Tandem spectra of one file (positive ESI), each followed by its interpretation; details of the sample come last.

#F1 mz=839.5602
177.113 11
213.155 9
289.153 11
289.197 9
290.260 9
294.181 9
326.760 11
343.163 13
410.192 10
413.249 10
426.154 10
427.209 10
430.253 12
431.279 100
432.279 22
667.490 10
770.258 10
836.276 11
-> The ion is C48H80NaO10+. This ion alone may not settle the call. (p = 0.95). RT = 336 s.
Assigned peaks: 289.153 = C19H22NaO+ | 431.279 = C26H39O5+

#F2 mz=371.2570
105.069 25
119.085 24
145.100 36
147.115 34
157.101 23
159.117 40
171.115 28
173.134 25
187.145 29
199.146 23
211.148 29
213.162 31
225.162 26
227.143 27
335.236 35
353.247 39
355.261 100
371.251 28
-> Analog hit: 6a,12a-Dihydroxylithocholic acid | CC(CCC(=O)O)C1CCC2C3CC(O)C4CC(O)CCC4(C)C3CC(O)C12C | [M+H-2H2O]+ | delta -2.0157 | -H2. That gives C24H35O3+. Treat the relationship as a lead only. RT = 361 s.
Assigned peaks: 105.069 = C8H9+ | 119.085 = C9H11+ | 145.100 = C11H13+ | 147.115 = C11H15+ | 157.101 = C12H13+ | 159.117 = C12H15+ | 171.115 = C13H15+ | 211.148 = C16H19+ | 213.162 = C16H21+ | 225.162 = C17H21+ | 227.143 = C16H19O+ | 335.236 = C24H31O+ loss of 2 H2O | 353.247 = C24H33O2+ loss of H2O

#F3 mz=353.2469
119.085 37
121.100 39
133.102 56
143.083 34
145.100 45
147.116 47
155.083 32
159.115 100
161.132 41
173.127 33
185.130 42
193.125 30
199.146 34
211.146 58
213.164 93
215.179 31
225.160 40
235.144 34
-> The ion is C24H33O2+. Likely class: Steroids and steroid derivatives. (p = 1.00) Possibly an in-source product of F2. RT = 361 s.
Assigned peaks: 119.085 = C9H11+ | 121.100 = C9H13+ | 145.100 = C11H13+ | 147.116 = C11H15+ | 159.115 = C12H15+ | 161.132 = C12H17+ | 199.146 = C15H19+ | 211.146 = C16H19+ | 213.164 = C16H21+ | 215.179 = C16H23+

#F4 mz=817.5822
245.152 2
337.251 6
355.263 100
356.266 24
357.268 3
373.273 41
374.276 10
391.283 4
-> The ion is C48H81O10+. Likely class: Steroids and steroid derivatives. (p = 1.00). RT = 362 s.
Assigned peaks: 337.251 = C24H33O+ | 355.263 = C24H35O2+ | 373.273 = C24H37O3+ | 391.283 = C24H39O4+
Ranked candidates for C24H40O5 [2M+H]+: cholic acid, CC(CCC(=O)O)C1CCC2C3C(O)CC4CC(O)CCC4(C)C3CC(O)C12C (30%) | something else (70%)

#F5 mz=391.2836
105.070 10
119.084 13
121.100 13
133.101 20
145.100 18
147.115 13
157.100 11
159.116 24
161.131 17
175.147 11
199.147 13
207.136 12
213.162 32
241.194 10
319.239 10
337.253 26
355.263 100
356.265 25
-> The ion is C24H39O4+. Likely class: Steroids and steroid derivatives. (p = 1.00). RT = 366 s.
Assigned peaks: 105.070 = C8H9+ | 119.084 = C9H11+ | 121.100 = C9H13+ | 133.101 = C10H13+ | 145.100 = C11H13+ | 147.115 = C11H15+ | 157.100 = C12H13+ | 159.116 = C12H15+ | 161.131 = C12H17+ | 175.147 = C13H19+ | 199.147 = C15H19+ | 207.136 = C13H19O2+ | 213.162 = C16H21+ | 241.194 = C18H25+ | 319.239 = C24H31+ loss of H8O4 | 337.253 = C24H33O+ loss of 3 H2O | 355.263 = C24H35O2+ loss of 2 H2O

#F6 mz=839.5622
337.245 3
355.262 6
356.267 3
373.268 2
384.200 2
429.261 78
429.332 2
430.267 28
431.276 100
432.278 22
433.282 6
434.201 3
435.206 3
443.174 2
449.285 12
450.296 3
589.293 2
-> The ion is C48H80NaO10+. Likely class: Steroids and steroid derivatives. (p = 1.00). RT = 366 s.
Assigned peaks: 355.262 = C24H35O2+

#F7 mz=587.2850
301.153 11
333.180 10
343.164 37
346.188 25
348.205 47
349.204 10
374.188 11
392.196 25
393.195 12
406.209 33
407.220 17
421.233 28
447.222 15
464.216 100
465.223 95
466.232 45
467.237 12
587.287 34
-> Likely formula C33H38N4O6 ([M+H]+, ion C33H39N4O6+). Likely class: Tetrapyrroles and derivatives. (p = 0.96). RT = 371 s.
Assigned peaks: 301.153 = C17H21N2O3+ | 333.180 = C18H25N2O4+ | 343.164 = C19H23N2O4+ | 346.188 = C22H24N3O+ | 348.205 = C22H26N3O+ | 349.204 = C14H29N4O6+ | 374.188 = C28H24N+ | 392.196 = C23H26N3O3+ | 393.195 = C27H25N2O+ | 406.209 = C24H28N3O3+ | 407.220 = C27H27N4+ | 447.222 = C22H31N4O6+ | 465.223 = C28H33O6+ | 587.287 = C33H39N4O6+ precursor
Ranked candidates for C33H38N4O6 [M+H]+: C=CC1=C(C)C(Cc2[nH]c(C=c3[nH]c(=CC4=NC(=O)C(C)C4=CC)c(C)c3CCC(=O)O)c(CCC(=O)O)c2C)NC1=O (22%) | something else (78%)

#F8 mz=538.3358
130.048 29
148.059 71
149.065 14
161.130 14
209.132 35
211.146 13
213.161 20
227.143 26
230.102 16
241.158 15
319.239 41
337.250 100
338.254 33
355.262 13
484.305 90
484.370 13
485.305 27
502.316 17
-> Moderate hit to Glu-CA, CC(CCC(=O)NC(CCC(=O)O)C(=O)O)C1CCC2C3C(O)CC4CC(O)CCC4(C)C3CC(O)C12C; C29H47NO8 as [M+H]+. The formula is firmer than the structure. RT = 378 s.
Assigned peaks: 148.059 = C5H10NO4+ | 209.132 = C16H17+ | 211.146 = C16H19+ | 227.143 = C16H19O+ | 230.102 = C10H16NO5+ | 241.158 = C17H21O+ | 355.262 = C24H35O2+ | 484.305 = C29H42NO5+ loss of 3 H2O | 485.305 = C26H45O8+ loss of C3H3N | 502.316 = C29H44NO6+ loss of 2 H2O

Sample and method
The study covers: Homo sapiens, Rattus norvegicus
Acquired on: maXis
Preparation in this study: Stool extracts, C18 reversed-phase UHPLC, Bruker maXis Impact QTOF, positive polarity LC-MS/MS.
Material: stool
Method: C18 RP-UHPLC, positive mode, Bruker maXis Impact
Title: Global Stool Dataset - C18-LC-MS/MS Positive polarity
